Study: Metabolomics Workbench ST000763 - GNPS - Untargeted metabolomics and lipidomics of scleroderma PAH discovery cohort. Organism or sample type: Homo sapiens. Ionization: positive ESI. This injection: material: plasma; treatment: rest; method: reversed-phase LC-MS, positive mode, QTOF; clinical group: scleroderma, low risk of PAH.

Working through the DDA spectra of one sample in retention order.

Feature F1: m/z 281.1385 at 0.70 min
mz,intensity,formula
57.037,5,
69.036,14,
83.052,5,
85.031,6,
91.056,9,
105.070,7,C8H9+
107.086,35,C8H11+
111.046,5,
119.087,9,
129.057,7,
133.066,39,C9H9O+
135.082,100,C9H11O+
147.066,12,C6H11O4+
281.140,77,precursor
Call: Ion formula C15H21O5+; adduct and structure open.

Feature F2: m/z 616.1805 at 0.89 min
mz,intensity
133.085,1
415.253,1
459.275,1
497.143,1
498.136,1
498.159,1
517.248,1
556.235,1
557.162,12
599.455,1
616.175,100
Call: Unknown.

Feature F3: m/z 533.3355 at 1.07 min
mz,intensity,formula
98.985,48,H4O4P+
155.046,36,
211.109,44,C8H20O4P+
267.172,100,C12H28O4P+
533.334,98,precursor
Call: Ion formula C24H55O8P2+; adduct and structure open. Likely class: Organic phosphoric acids and derivatives.

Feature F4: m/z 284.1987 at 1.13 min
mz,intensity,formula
80.974,4,H2O3P+
98.985,100,H4O4P+
155.047,28,C4H12O4P+
211.110,32,C8H20O4P+ (*OP(=O)(OCCCC)OCCCC)
267.172,69,C12H28O4P+ (loss of NH3)
Call: Tributyl phosphate, CCCCOP(=O)(OCCCC)OCCCC; C12H27O4P, [M+NH4]+. No standard was run. Likely class: Organic phosphoric acids and derivatives.
Structure candidates for C12H27O4P [M+NH4]+, most likely first: Tributyl phosphate, CCCCOP(=O)(OCCCC)OCCCC, p=96%; none of these, p=4%

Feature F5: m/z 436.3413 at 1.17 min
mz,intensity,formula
102.058,8,
149.022,13,
167.093,9,C9H13NO2+•
201.132,9,
271.176,12,
359.294,18,C24H39O2+ (loss of C2H7NO2)
373.311,25,C25H41O2+ (loss of CH5NO2)
377.127,9,
383.291,53,
391.286,18,C24H39O4+ (loss of C2H7N)
401.304,50,C26H41O3+ (loss of H2O + NH3)
418.329,8,C26H44NO3+ (loss of H2O)
419.317,84,C26H43O4+ (loss of NH3)
436.344,100,precursor
Call: Ion formula C26H46NO4+; adduct and structure open.
Structure candidates for C26H42O4 [M+NH4]+, most likely first: CC(=O)OC1CCC2(C)C(CCC3C2CCC2(C)C(C(C)CCC(=O)O)CCC32)C1, p=7%; CCC1C(=O)C2C3CCC(C(C)CCC(=O)O)C3(C)CCC2C2(C)CCC(O)CC12, p=4%; CC(C)CCCC(C)C1CCC2C3C=C(C(=O)O)C(C)(CCC(=O)O)C3CCC12C, p=3%; CC(=O)C1CC(O)CC2CCC3C4CCC(C(C)CCC(=O)O)C4(C)CCC3C21C, p=3%; C=C(C)C1CCC2C(CCC3(C)C(C(C)CCC(=O)O)CCC23)C1(C)CCC(=O)O, p=3%; none of these, p=80%
